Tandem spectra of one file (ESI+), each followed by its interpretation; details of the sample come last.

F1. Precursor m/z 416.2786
strong (>30%): 200.091 [C9H14NO4+] 398.268 [C25H36NO3+ (H2O lost)]
medium (5-30%): 95.085 [C7H11+] 105.070 [C8H9+] 119.085 [C9H11+] 147.117 [C11H15+] 156.102 [C8H14NO2+] 161.132 [C12H17+] 163.148 [C12H19+] 168.102 [C9H14NO2+] 170.117 [C9H16NO2+] 172.097 182.081 [C9H12NO3+] 182.117 [C10H16NO2+] 213.164 [C16H21+] 214.107 [C10H16NO4+] 217.195 [C16H25+ (C9H13NO4 lost)] 225.163 [C17H21+ (C8H17NO4 lost)] 243.174 [C17H23O+ (C8H15NO3 lost)] 245.190 261.185 [C17H25O2+ (C8H13NO2 lost)] 302.211 [C19H28NO2+ (C6H10O2 lost)] 326.211 [C21H28NO2+ (C4H10O2 lost)] 344.221 [C21H30NO3+ (C4H8O lost)] 374.268 [C23H36NO3+ (C2H2O lost)] 380.258 [C25H34NO2+ (2 H2O lost)] 399.272 416.278 [precursor]
weak (<5%): 107.085 [C8H11+] 109.101 [C8H13+] 121.101 143.085 [C11H11+] 145.101 [C11H13+] 201.095 210.148 [C12H20NO2+] 370.274 [C24H36NO2+ (CH2O2 lost)]
Call: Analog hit: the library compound | CCC(C)c1c(O)c(C(=O)C2C3C(C)CC(C)CC3C=CC2C2(C)OC2C)c(O)n1C | [M+H]+ | delta -14.0157 | -CH2. (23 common, 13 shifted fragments) Ion C25H38NO4+, neutral C25H37NO4. Likely change: one CH2 fewer (demethylated form or lower homolog). The scaffold is a hypothesis. Elutes at 7.5 min.

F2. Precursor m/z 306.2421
strong (>30%): 246.221 [C17H28N+ (C2H4O2 lost)]
medium (5-30%): 69.070 [C5H9+] 81.070 [C6H9+] 93.070 [C7H9+] 95.085 [C7H11+] 98.060 [C5H8NO+] 154.159 [C10H20N+ (C9H12O2 lost)] 247.224 274.216 [C18H28NO+ (CH4O lost)]
weak (<5%): 55.054 57.070 67.054 83.085 91.054 97.101 107.085 109.101 113.059 114.063 119.085 121.101 123.117 146.096 152.143 174.127 175.135 176.143 204.174 208.169 244.206 275.220
Call: Composition C19H32NO2+; not identified further. Estimated probability 1.00. Elutes at 7.2 min.

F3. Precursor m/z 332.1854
strong (>30%): 152.034 [C7H6NO3+ (C12H20O lost)] 163.148 [C12H19+ (C7H7NO4 lost)] 188.055 304.190 [C18H26NO3+ (CO lost)] 332.185 [precursor]
medium (5-30%): 56.050 [C3H6N+] 68.997 [C3HO2+] 81.070 [C6H9+] 84.044 [C4H6NO+] 100.039 [C4H6NO2+] 102.055 [C4H8NO2+] 105.070 [C8H9+] 107.085 [C8H11+] 126.018 [C5H4NO3+] 126.055 [C6H8NO2+] 133.101 [C10H13+ (C9H13NO4 lost)] 135.117 [C10H15+ (C9H11NO4 lost)] 138.055 [C7H8NO2+ (C12H18O2 lost)] 144.065 [C6H10NO3+ (C13H16O lost)] 145.101 [C11H13+ (C8H13NO4 lost)] 147.117 [C11H15+ (C8H11NO4 lost)] 149.132 [C11H17+ (C8H9NO4 lost)] 156.065 [C7H10NO3+ (C12H16O lost)] 161.132 [C12H17+ (C7H9NO4 lost)] 164.151 170.044 [C7H8NO4+ (C12H18 lost)] 189.127 [C13H17O+ (C6H9NO3 lost)] 198.076 [C9H12NO4+ (C10H14 lost)] 200.092 [C9H14NO4+ (C10H12 lost)] 243.174 [C17H23O+ (C2H3NO3 lost)] 270.148 [C17H20NO2+ (C2H6O2 lost)] 288.159 [C17H22NO3+ (C2H4O lost)] 296.164 [C19H22NO2+ (2 H2O lost)] 305.194 314.175 [C19H24NO3+ (H2O lost)]
weak (<5%): 121.101
Call: Composition C19H26NO4+; not identified further. Estimated probability 1.00. Elutes at 7.3 min.

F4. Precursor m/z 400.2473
strong (>30%): 196.097 [C10H14NO3+] 201.163 [C15H21+ (C9H13NO4 lost)] 400.245 [precursor]
medium (5-30%): 79.054 [C6H7+] 81.070 [C6H9+] 84.044 [C4H6NO+] 93.070 [C7H9+] 95.085 [C7H11+] 105.070 [C8H9+] 107.085 [C8H11+] 109.101 [C8H13+] 119.085 [C9H11+] 121.101 131.085 [C10H11+] 133.101 [C10H13+] 144.065 145.101 [C11H13+] 147.117 [C11H15+] 149.132 152.034 [C7H6NO3+] 152.070 [C8H10NO2+] 156.065 [C7H10NO3+] 159.117 [C12H15+] 161.132 [C12H17+] 163.148 [C12H19+] 173.132 [C13H17+] 178.086 [C10H12NO2+] 182.081 [C9H12NO3+] 188.055 200.092 202.167 229.195 239.179 332.185 [C19H26NO4+ (C5H8 lost)] 356.221 382.235
Call: Putatively Altersetin (C24H33NO4, [M+H]+): CC=CC=CC1C=CC2CC(C)CCC2C1(C)C(O)=C1C(=O)C(C(C)O)N=C1O The spectrum does not separate it from CC=CC=CC1C=CC2CC(C)CCC2C1(C)C(=O)c1c(O)[nH]c(C(C)O)c1O. (Organoheterocyclic compounds / Pyrrolines). Elutes at 7.4 min.

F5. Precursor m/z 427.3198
strong (>30%): 69.070 [C5H9+] 83.085 [C6H11+] 214.107 427.321 [precursor]
medium (5-30%): 57.070 [C4H9+] 81.070 [C6H9+] 93.070 [C7H9+] 95.085 [C7H11+] 105.070 [C8H9+] 107.085 [C8H11+] 109.101 [C8H13+] 119.085 [C9H11+] 121.101 125.132 [C9H17+] 133.101 [C10H13+] 135.117 [C10H15+] 145.101 [C11H13+] 147.080 [C10H11O+] 147.117 [C11H15+] 157.101 [C12H13+] 159.116 [C12H15+] 161.132 [C12H17+] 165.091 [C10H13O2+] 170.117 175.112 [C12H15O+] 215.179 [C16H23+] 233.190 [C16H25O+ (C12H18O2 lost)] 285.185 [C19H25O2+ (C9H18O lost)] 303.194 [C19H27O3+ (C9H16 lost)] 325.177 326.180 349.252 [C25H33O+ (C3H10O2 lost)] 356.221 367.262 [C25H35O2+ (C3H8O lost)] 409.311 [C28H41O2+ (H2O lost)] 410.268
Call: Composition C28H43O3+; not identified further. Likely class: Steroids and steroid derivatives. Estimated probability 1.00. Elutes at 7.3 min.

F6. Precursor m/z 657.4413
strong (>30%): 86.096 [C5H12N+] 196.133 [C11H18NO2+] 214.143 [C11H20NO3+]
medium (5-30%): 100.112 [C6H14N+] 186.149 [C10H20NO2+] 197.136 210.148 [C12H20NO2+] 228.159 [C12H22NO3+] 314.195 [C16H28NO5+] 427.279 [C22H39N2O6+] 527.332 [C27H47N2O8+ (C6H14N2O lost)] 640.415 [C33H58N3O9+ (NH3 lost)]
weak (<5%): 168.102 [C9H14NO2+] 168.138 182.118 186.113 187.152 200.127 200.164 211.152 215.147 286.164 315.198 328.211 399.285 413.263 414.248 513.316 528.336 612.421 641.418
Call: Likely formula C33H57N3O9 ([M+NH4]+, ion C33H61N4O9+). Likely class: Peptidomimetics. Estimated probability 0.99. Elutes at 7.4 min.
Possible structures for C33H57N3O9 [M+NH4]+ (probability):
- Enniatin B, CC(C)C1OC(=O)C(C(C)C)N(C)C(=O)C(C(C)C)OC(=O)C(C(C)C)N(C)C(=O)C(C(C)C)OC(=O)C(C(C)C)N(C)C1=O 0.13
- CCC(C)C1C(=O)OC(C(C)C)C(=O)N(C)C(C(C)C)C(=O)OC(C(C)C)C(=O)N(C)C(CC)C(=O)OC(C(C)C)C(=O)N1C (in silico) 0.04
- CCC(C)C1C(=O)OC(C(C)C)C(=O)N(C)C(C(C)CC)C(=O)OC(C(C)C)C(=O)N(C)C(C)C(=O)OC(C(C)C)C(=O)N1C 0.04
- none of these 0.79

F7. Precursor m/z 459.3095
strong (>30%): 69.070 [C5H9+] 81.070 [C6H9+] 83.085 [C6H11+] 93.070 [C7H9+] 214.107 442.256
medium (5-30%): 55.054 [C4H7+] 57.070 [C4H9+] 95.085 [C7H11+] 105.070 [C8H9+] 107.085 [C8H11+] 109.101 [C8H13+] 111.080 [C7H11O+] 114.091 119.085 [C9H11+] 121.065 [C8H9O+] 121.101 131.085 [C10H11+] 133.101 [C10H13+] 135.080 [C9H11O+] 143.070 [C7H11O3+] 145.101 [C11H13+] 147.116 [C11H15+] 159.117 [C12H15+] 161.096 [C11H13O+] 161.132 [C12H17+] 171.117 [C13H15+] 173.132 [C13H17+] 175.111 [C12H15O+] 189.127 [C13H17O+] 273.221 [C19H29O+ (C9H14O4 lost)] 299.163 [C19H23O3+ (C9H20O2 lost)] 315.231 [C21H31O2+ (C7H12O3 lost)] 423.290 441.304 459.312 [precursor]
Call: Composition C28H43O5+; not identified further. Estimated probability 1.00. Elutes at 7.4 min.
Possible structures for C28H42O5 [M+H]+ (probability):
- Chaxine B, CC(C)C(C)C=CC(C)C1CCC2C(=CC(=O)OC3(C)CCC(O)CC3=O)C(=O)CCC21C 0.13
- CC(C)C(C)C=CC(C)C1CC(=O)C2(O)C3=C(CCC12C)C1(C)CCC(O)CC12OC2C3O 0.11
- CC(C)C(C)C=CC(C)C1CCC2(C3=CC(O)C4CC(O)CCC4(C)C3=O)OC(=O)CC12C 0.09
- CC(C)C(C)C=CC(C)C1CCC2(O)C3=CC(=O)C45CC(O)CCC4(C)C3(CCC12C)OO5 (in silico) 0.08
- none of these 0.59

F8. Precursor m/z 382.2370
strong (>30%): 382.235 [precursor]
medium (5-30%): 69.070 [C5H9+] 81.070 [C6H9+] 95.085 [C7H11+] 98.024 [C4H4NO2+] 109.101 [C8H13+] 119.085 [C9H11+] 140.070 [C7H10NO2+] 143.085 [C11H11+] 145.101 [C11H13+] 152.070 [C8H10NO2+] 159.116 [C12H15+] 171.116 [C13H15+] 178.086 [C10H12NO2+] 184.060 187.148 [C14H19+ (C10H13NO3 lost)] 197.132 [C15H17+ (C9H15NO3 lost)] 199.148 [C15H19+ (C9H13NO3 lost)] 201.163 [C15H21+ (C9H11NO3 lost)] 211.148 [C16H19+ (C8H13NO3 lost)] 213.163 [C16H21+ (C8H11NO3 lost)] 227.143 [C16H19O+ (C8H13NO2 lost)] 227.179 [C17H23+ (C7H9NO3 lost)] 239.179 [C18H23+ (C6H9NO3 lost)] 240.187 [C18H24+•] 258.149 [C16H20NO2+ (C8H12O lost)] 270.148 [C17H20NO2+ (C7H12O lost)] 279.173 [C20H23O+ (C4H9NO2 lost)] 281.189 [C20H25O+ (C4H7NO2 lost)] 296.164 [C19H22NO2+ (C5H10O lost)] 302.174 [C18H24NO3+ (C6H8 lost)] 307.168 [C21H23O2+ (C3H9NO lost)] 314.175 [C19H24NO3+ (C5H8 lost)] 338.211 [C22H28NO2+ (C2H4O lost)] 340.190 [C21H26NO3+ (C3H6 lost)] 364.227 [C24H30NO2+ (H2O lost)]
Call: Composition C24H32NO3+; not identified further. Estimated probability 1.00. Elutes at 7.4 min.
Possible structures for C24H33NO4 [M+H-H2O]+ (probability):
- Altersetin, CC=CC=CC1C=CC2CC(C)CCC2C1(C)C(O)=C1C(=O)NC(C(C)O)C1=O 0.30
- none of these 0.70

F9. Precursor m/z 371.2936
strong (>30%): 81.070 [C6H9+] 95.085 [C7H11+] 107.085 [C8H11+] 109.101 [C8H13+] 121.101 123.117 [C9H15+] 133.101 [C10H13+] 135.117 [C10H15+] 147.117 [C11H15+] 149.132 [C11H17+] 161.132 [C12H17+] 163.148 [C12H19+] 187.148 [C14H19+ (C11H20O2 lost)] 189.163 [C14H21+ (C11H18O2 lost)] 261.185 [C17H25O2+ (C8H14 lost)] 297.257 [C22H33+ (C3H6O2 lost)] 371.294 [precursor]
medium (5-30%): 93.070 [C7H9+] 97.101 [C7H13+] 105.070 [C8H9+] 119.085 [C9H11+] 145.101 [C11H13+] 159.117 [C12H15+] 173.132 [C13H17+ (C12H22O2 lost)] 175.148 [C13H19+ (C12H20O2 lost)] 177.163 [C13H21+ (C12H18O2 lost)] 201.163 [C15H21+ (C10H18O2 lost)] 203.179 [C15H23+ (C10H16O2 lost)] 207.138 [C13H19O2+ (C12H20 lost)] 215.179 [C16H23+ (C9H16O2 lost)] 217.195 [C16H25+ (C9H14O2 lost)] 221.153 [C14H21O2+ (C11H18 lost)] 247.169 [C16H23O2+ (C9H16 lost)] 275.200 [C18H27O2+ (C7H12 lost)] 289.216 [C19H29O2+ (C6H10 lost)] 353.283 [C25H37O+ (H2O lost)]
Call: Composition C25H39O2+; not identified further. Estimated probability 1.00. Elutes at 7.4 min.

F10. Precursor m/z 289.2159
strong (>30%): 107.085 [C8H11+ (C11H18O2 lost)] 121.101 215.179 [C16H23+ (C3H6O2 lost)] 289.216 [precursor]
medium (5-30%): 81.070 [C6H9+] 93.070 [C7H9+ (C12H20O2 lost)] 95.085 [C7H11+ (C12H18O2 lost)] 105.070 [C8H9+ (C11H20O2 lost)] 109.101 [C8H13+ (C11H16O2 lost)] 119.085 [C9H11+ (C10H18O2 lost)] 123.117 [C9H15+ (C10H14O2 lost)] 133.101 [C10H13+ (C9H16O2 lost)] 135.117 [C10H15+ (C9H14O2 lost)] 145.101 [C11H13+ (C8H16O2 lost)] 147.116 [C11H15+ (C8H14O2 lost)] 153.091 [C9H13O2+ (C10H16 lost)] 159.117 [C12H15+ (C7H14O2 lost)] 167.106 [C10H15O2+ (C9H14 lost)] 173.132 [C13H17+ (C6H12O2 lost)] 213.163 [C16H21+ (C3H8O2 lost)] 216.182 243.210 [C18H27+ (CH2O2 lost)] 271.205 [C19H27O+ (H2O lost)]
weak (<5%): 67.054 79.054 131.085 137.132 149.132 161.132 [C12H17+ (C7H12O2 lost)] 165.090 175.148 [C13H19+ (C6H10O2 lost)] 179.106 187.148 193.122 233.153 253.195
Call: Composition C19H29O2+; not identified further. Estimated probability 1.00. Possibly an in-source product of F9. Elutes at 7.4 min.

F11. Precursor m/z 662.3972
strong (>30%): 662.397 [precursor]
medium (5-30%): 336.177 549.314
weak (<5%): 86.096 [C5H12N+] 135.080 [C9H11O+] 168.138 184.073 [C10H11NNaO+] 196.133 [C11H18NO2+] 218.115 [C11H17NNaO2+] 232.131 [C12H19NNaO2+] 236.126 [C11H19NNaO3+] 308.147 [C14H23NNaO5+] 322.161 [C12H24N3O7+] 337.182 350.193 354.188 [C16H29NNaO6+] 383.141 [C15H24N2NaO8+] 439.202 449.261 [C22H38N2NaO6+] 477.257 495.265 535.300 550.319 551.327
Call: Likely formula C33H57N3O9 ([M+Na]+, ion C33H57N3NaO9+). Likely class: Peptidomimetics. Estimated probability 1.00. Elutes at 7.4 min.
Possible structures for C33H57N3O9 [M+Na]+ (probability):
- Enniatin B, CC(C)C1OC(=O)C(C(C)C)N(C)C(=O)C(C(C)C)OC(=O)C(C(C)C)N(C)C(=O)C(C(C)C)OC(=O)C(C(C)C)N(C)C1=O 0.30
- CCC(C)C1OC(=O)C(C(C)C)N(C)C(=O)C(C(C)C)OC(=O)C(C(C)C)N(C)C(=O)C(C(C)C)OC(=O)C(C(C)C)NC1=O 0.07
- CCC(C)C1OC(=O)C(C(C)C)N(C)C(=O)C(C(C)C)OC(=O)C(C(C)C)NC(=O)C(C(C)C)OC(=O)C(C(C)C)N(C)C1=O 0.07
- CCC(C)C1OC(=O)C(C(C)C)N(C)C(=O)C(C(C)C)OC(=O)C(C(C)C)N(C)C(=O)C(C(C)C)OC(=O)C(CC)N(C)C1=O (in silico) 0.03
- none of these 0.53

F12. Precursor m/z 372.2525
strong (>30%): 161.132 [C12H17+] 178.086 [C10H12NO2+ (C13H22O lost)] 196.097 [C10H14NO3+ (C13H20 lost)] 372.254 [precursor]
medium (5-30%): 81.070 [C6H9+] 84.044 [C4H6NO+] 95.049 [C6H7O+] 95.085 [C7H11+] 101.060 [C5H9O2+] 105.070 [C8H9+] 107.085 [C8H11+] 109.101 [C8H13+] 111.044 [C6H7O2+] 119.085 [C9H11+] 121.028 [C7H5O2+] 121.101 129.054 [C6H9O3+] 133.101 [C10H13+] 135.117 [C10H15+] 138.055 [C7H8NO2+] 147.065 149.132 [C11H17+] 150.091 [C9H12NO+] 152.070 [C8H10NO2+] 156.065 [C7H10NO3+] 156.102 [C8H14NO2+] 173.132 [C13H17+ (C10H17NO3 lost)] 175.148 [C13H19+ (C10H15NO3 lost)] 177.164 [C13H21+ (C10H13NO3 lost)] 189.164 [C14H21+ (C9H13NO3 lost)] 200.091 203.179 [C15H23+ (C8H11NO3 lost)] 210.112 [C11H16NO3+ (C12H18 lost)] 217.195 [C16H25+ (C7H9NO3 lost)] 229.195 [C17H25+ (C6H9NO3 lost)] 354.242 [C23H32NO2+ (H2O lost)]
Call: Likely formula C23H33NO3 ([M+H]+, ion C23H34NO3+). Estimated probability 0.86. Elutes at 7.3 min.

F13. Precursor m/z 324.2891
strong (>30%): 62.060 [C2H8NO+]
medium (5-30%): 67.054 [C5H7+] 69.070 [C5H9+] 81.070 [C6H9+] 95.085 [C7H11+] 109.101 [C8H13+] 324.289 [precursor]
weak (<5%): 55.055 57.070 71.086 79.054 83.085 [C6H11+] 93.070 97.065 97.101 107.085 119.085 121.101 123.080 123.117 125.096 133.101 135.117 137.132 147.116 149.132 156.102 161.132 163.148 175.148 245.226 263.237 276.996 284.295 306.279 [C20H36NO+ (H2O lost)] 307.262
Call: [M+H]+ of NAE 18:2, C20H37NO2. Estimated probability 0.97. Elutes at 7.5 min.

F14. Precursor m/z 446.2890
strong (>30%): 214.107 [C10H16NO4+]
medium (5-30%): 59.061 105.070 [C8H9+] 119.085 [C9H11+] 138.018 145.101 [C11H13+] 161.132 [C12H17+] 168.102 [C9H14NO2+] 170.117 [C9H16NO2+] 182.117 [C10H16NO2+] 196.097 [C10H14NO3+] 215.111 215.179 [C16H23+] 233.190 [C16H25O+] 356.221 [C22H30NO3+ (C4H10O2 lost)] 382.273 392.258 410.269 [C26H36NO3+ (2 H2O lost)] 428.280 [C26H38NO4+ (H2O lost)] 446.289 [precursor]
weak (<5%): 69.070 [C5H9+] 95.085 [C7H11+] 121.101 124.039 159.117 [C12H15+] 173.132 189.128 [C13H17O+] 194.081 197.081 212.091 [C10H14NO4+] 230.102 [C10H16NO5+] 243.174 [C17H23O+] 261.185 [C17H25O2+ (C9H15NO3 lost)] 340.226 [C22H30NO2+ (C4H10O3 lost)] 358.236 [C22H32NO3+ (C4H8O2 lost)] 429.284
Call: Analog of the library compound (CCC(C)c1c(O)c(C(=O)C2C3C(C)CC(C)CC3C=CC2C2(C)OC2C)c(O)n1C); mass difference +15.9949, +O. 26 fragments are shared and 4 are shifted. So [M+H]+ of C26H39NO5. The scaffold is a hypothesis. Elutes at 7.3 min.

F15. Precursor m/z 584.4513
strong (>30%): 283.263 [C18H35O2+] 340.320 [C21H42NO2+] 584.451 [precursor]
medium (5-30%): 81.070 [C6H9+] 84.081 [C5H10N+] 102.091 [C5H12NO+] 123.117 [C9H15+] 145.049 [C6H9O4+] 341.324
weak (<5%): 57.070 60.045 62.060 67.054 95.085 101.023 124.120 128.107 284.266 300.289 366.336 [C23H44NO2+] 422.399
Call: Likely formula C33H61NO7 ([M+H]+, ion C33H62NO7+). Likely class: Fatty Acyls. Estimated probability 0.93. Elutes at 7.5 min.
Possible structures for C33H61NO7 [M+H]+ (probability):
- CCCCCCCCCCCCCCCC(=O)OCCN1C(C)(C)CC(OC(=O)CCC(=O)OCCO)CC1(C)C (in silico) 0.19
- none of these 0.81

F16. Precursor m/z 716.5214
strong (>30%): 306.279 [C20H36NO+]
medium (5-30%): 57.070 [C4H9+] 71.086 [C5H11+] 81.070 [C6H9+] 95.085 [C7H11+] 109.101 [C8H13+] 282.279 [C18H36NO+] 307.282 313.273 [C19H37O3+] 575.501 [C37H67O4+ (C2H8NO4P lost)]
weak (<5%): 55.054 57.034 67.054 [C5H7+] 69.070 83.085 [C6H11+] 85.101 [C6H13+] 93.070 97.101 98.060 107.085 121.101 123.117 135.080 [C9H11O+] 137.132 191.106 239.237 283.282 314.277 337.273 [C21H37O3+] 574.490 576.506
Call: [M+H]+ of PE 34:2, C39H74NO8P. Estimated probability 0.94. Elutes at 7.5 min.

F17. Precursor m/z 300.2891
strong (>30%): 62.060 [C2H8NO+]
medium (5-30%): 57.070 [C4H9+] 71.085 [C5H11+] 95.085 [C7H11+] 283.262 [C18H35O2+ (NH3 lost)] 300.289 [precursor]
weak (<5%): 63.064 67.054 [C5H7+] 69.070 [C5H9+] 81.070 [C6H9+] 83.085 [C6H11+] 85.101 [C6H13+] 97.101 [C7H13+] 109.101 [C8H13+ (C10H25NO2 lost)] 123.117 [C9H15+ (C9H23NO2 lost)] 227.179 259.059 282.279 [C18H36NO+ (H2O lost)] 284.267
Call: Putatively Palmitoylethanolamide (C18H37NO2, [M+H]+): CCCCCCCCCCCCCCCC(=O)NCCO Shorthand NAE 16:0. Chain, branch and double-bond positions are not determined. Belongs to Organic acids and derivatives > Carboximidic acids and derivatives. Elutes at 7.4 min.

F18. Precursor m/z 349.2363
strong (>30%): 161.132 [C12H17+ (C9H16O4 lost)] 169.101 [C13H13+ (C8H20O4 lost)] 189.127 [C13H17O+ (C8H16O3 lost)] 239.179 [C18H23+ (C3H10O4 lost)] 243.174 [C17H23O+ (C4H10O3 lost)] 257.190 [C18H25O+ (C3H8O3 lost)] 261.185 [C17H25O2+ (C4H8O2 lost)] 285.185 [C19H25O2+ (C2H8O2 lost)] 331.226 [C21H31O3+ (H2O lost)]
medium (5-30%): 91.054 [C7H7+] 95.085 [C7H11+] 105.070 [C8H9+] 107.085 [C8H11+] 109.065 [C7H9O+] 109.101 [C8H13+] 119.085 [C9H11+] 121.101 145.101 [C11H13+] 147.117 [C11H15+] 149.132 [C11H17+] 155.085 [C12H11+ (C9H22O4 lost)] 159.117 [C12H15+ (C9H18O4 lost)] 161.096 [C11H13O+ (C10H20O3 lost)] 163.148 [C12H19+ (C9H14O4 lost)] 171.117 [C13H15+ (C8H18O4 lost)] 173.132 [C13H17+ (C8H16O4 lost)] 185.132 [C14H17+ (C7H16O4 lost)] 187.111 [C13H15O+ (C8H18O3 lost)] 213.127 215.179 [C16H23+ (C5H10O4 lost)] 217.158 [C15H21O+ (C6H12O3 lost)] 225.163 229.195 [C17H25+ (C4H8O4 lost)] 244.178 303.195 [C19H27O3+ (C2H6O lost)] 313.216 [C21H29O2+ (2 H2O lost)]
Call: Composition C21H33O4+; not identified further. Estimated probability 1.00. Elutes at 7.2 min.

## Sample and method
Organism or sample type: Alternaria
MS platform: Q Exactive
Extract: ethyl acetate
Material: fungal culture extract
Method: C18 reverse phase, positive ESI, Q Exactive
Time: 3 weeks
Title: Chemical and Genetic Fungal Diversity
